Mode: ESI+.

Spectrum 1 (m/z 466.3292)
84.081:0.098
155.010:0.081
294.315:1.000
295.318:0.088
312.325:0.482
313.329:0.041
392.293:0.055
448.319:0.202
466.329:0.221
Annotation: Assigned ions: 448.319 C23H47NO5P+, 312.325 C20H42NO+, 294.315 C20H40N+. Composition C23H49NO6P+; not identified further. Class: Glycerophospholipids. Confidence 1.00. RT = 7.0 min

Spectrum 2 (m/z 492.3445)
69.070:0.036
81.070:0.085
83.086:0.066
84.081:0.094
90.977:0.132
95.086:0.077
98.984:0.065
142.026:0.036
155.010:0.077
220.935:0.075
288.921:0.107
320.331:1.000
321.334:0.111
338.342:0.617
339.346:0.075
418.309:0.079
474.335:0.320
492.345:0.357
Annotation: Fragment formulas: 474.335 C25H49NO5P+, 338.342 C22H44NO+, 320.331 C22H42N+, 84.081 C5H10N+. [M+H]+ of LPE O-20:2, C25H50NO6P. Confidence 0.92. RT = 7.1 min

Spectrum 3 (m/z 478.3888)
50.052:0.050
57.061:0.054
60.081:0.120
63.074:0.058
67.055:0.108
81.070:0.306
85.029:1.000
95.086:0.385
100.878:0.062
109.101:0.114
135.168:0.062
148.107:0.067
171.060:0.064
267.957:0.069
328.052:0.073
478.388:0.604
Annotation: Composition C29H52NO4+; not identified further. Class: Fatty Acyls. Confidence 1.00. RT = 7.2 min

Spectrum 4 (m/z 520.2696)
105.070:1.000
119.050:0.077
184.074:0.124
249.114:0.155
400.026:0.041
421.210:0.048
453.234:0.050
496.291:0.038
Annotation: Unknown. RT = 7.4 min

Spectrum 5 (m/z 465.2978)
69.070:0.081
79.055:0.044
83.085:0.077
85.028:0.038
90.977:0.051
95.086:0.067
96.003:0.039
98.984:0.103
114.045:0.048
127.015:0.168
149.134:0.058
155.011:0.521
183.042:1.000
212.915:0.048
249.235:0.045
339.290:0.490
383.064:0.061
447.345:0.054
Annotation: C23H46O7P+; most likely C23H45O7P as [M+H]+. No structure assigned. Class: Glycerophospholipids. Confidence 0.91. RT = 7.5 min.
Chance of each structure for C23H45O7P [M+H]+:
  CCCCCCCCC=CCCCCCCCC(=O)OCC(O)COP(=O)(O)OCC (51%)
  CCCCCCCCC=CCCCCCCCC(=O)OCC(O)COP(=O)(OC)OC (10%)
  other (39%)

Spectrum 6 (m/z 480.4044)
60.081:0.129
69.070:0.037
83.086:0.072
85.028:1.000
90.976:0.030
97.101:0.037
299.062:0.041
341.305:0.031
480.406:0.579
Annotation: Composition C29H54NO4+; not identified further. Class: Fatty Acyls. Confidence 0.98. RT = 7.6 min

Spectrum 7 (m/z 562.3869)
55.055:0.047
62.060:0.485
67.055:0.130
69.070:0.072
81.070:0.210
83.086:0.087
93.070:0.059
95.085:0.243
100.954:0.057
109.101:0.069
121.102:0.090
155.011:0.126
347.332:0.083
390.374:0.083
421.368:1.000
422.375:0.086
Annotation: [M+H]+ of LPE 24:2, C29H56NO7P (rule-based lipid annotation). RT = 7.7 min

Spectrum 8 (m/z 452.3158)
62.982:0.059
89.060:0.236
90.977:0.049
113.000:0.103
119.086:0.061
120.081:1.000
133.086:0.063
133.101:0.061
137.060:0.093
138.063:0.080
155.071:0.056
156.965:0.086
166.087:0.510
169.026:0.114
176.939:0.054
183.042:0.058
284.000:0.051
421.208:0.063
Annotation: Characteristic ions: 120.081 phenylalanine immonium. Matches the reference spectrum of FA 20:4 amide of phenylalanine: C29H41NO3, ion [M+H]+. Double-bond position and branching are not determined. RT = 7.8 min

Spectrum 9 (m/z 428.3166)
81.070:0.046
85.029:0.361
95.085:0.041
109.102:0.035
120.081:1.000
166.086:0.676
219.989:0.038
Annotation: C27H42NO3+; most likely C27H41NO3 as [M+H]+. No structure assigned. Class: Carboxylic acids and derivatives. Confidence 0.95. RT = 7.8 min

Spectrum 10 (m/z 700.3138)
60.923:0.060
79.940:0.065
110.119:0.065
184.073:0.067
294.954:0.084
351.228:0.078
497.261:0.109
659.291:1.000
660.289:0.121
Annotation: Unknown. RT = 8.1 min

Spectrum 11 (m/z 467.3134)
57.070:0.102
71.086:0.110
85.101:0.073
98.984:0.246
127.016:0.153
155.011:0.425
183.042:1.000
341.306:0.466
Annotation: Main product ions: 341.306 C21H41O3+, 183.042 C5H12O5P+, 155.011 C3H8O5P+, 127.016 C2H8O4P+, 98.984 H4O4P+, 71.086 C5H11+. C23H48O7P+; most likely C23H47O7P as [M+H]+. No structure assigned. Confidence 0.93. RT = 8.3 min.
Chance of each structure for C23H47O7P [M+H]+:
  CCCCCCCCCCCCCCCCCC(=O)OCC(O)COP(=O)(O)OCC (in silico) (20%)
  other (80%)

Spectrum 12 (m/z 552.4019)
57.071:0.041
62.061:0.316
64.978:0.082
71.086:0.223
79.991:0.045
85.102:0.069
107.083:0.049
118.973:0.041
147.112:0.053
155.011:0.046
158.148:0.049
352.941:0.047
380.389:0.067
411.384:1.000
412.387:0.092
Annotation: Fragments are those of a lysophosphatidylethanolamine. Mass fits LPE 23:0, C28H58NO7P, as [M+H]+. RT = 8.5 min

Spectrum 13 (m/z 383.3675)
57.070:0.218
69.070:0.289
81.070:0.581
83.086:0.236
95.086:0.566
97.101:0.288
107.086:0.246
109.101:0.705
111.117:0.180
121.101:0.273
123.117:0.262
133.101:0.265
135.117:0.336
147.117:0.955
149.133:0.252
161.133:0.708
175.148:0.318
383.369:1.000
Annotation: Composition C28H47+; not identified further. Class: Steroids and steroid derivatives. Confidence 1.00. RT = 8.6 min.
Chance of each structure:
  Campesterol, CC(C)C(C)CCC(C)C1CCC2C3CC=C4CC(O)CCC4(C)C3CCC12C as [M+H-H2O]+ (26%)
  6alpha-hydroxycampestanol, CC(C)C(C)CCC(C)C1CCC2C3CC(O)C4CC(O)CCC4(C)C3CCC12C as [M+H-2H2O]+ (4%)
  other (70%)

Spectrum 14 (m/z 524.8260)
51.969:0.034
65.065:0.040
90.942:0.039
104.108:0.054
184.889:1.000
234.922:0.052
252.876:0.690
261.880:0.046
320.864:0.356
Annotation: Not annotated. RT = 9.1 min

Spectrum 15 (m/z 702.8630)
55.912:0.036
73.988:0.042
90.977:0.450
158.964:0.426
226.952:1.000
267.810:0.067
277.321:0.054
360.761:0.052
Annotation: Unknown. RT = 9.1 min

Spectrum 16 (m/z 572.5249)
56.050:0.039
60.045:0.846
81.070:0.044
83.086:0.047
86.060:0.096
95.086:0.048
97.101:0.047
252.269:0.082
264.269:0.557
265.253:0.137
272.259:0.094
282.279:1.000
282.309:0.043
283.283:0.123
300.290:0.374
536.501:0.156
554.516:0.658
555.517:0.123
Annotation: Composition C34H70NO5+; not identified further. Class: Sphingolipids. Confidence 1.00. RT = 9.2 min

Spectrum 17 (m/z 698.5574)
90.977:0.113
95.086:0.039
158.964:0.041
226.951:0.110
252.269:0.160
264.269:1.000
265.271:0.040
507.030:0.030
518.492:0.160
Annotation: Head-group and chain ions give hexosylceramide: HexCer 18:1;O2/16:1, C40H75NO8, [M+H]+. Double-bond positions are not determined. RT = 9.5 min
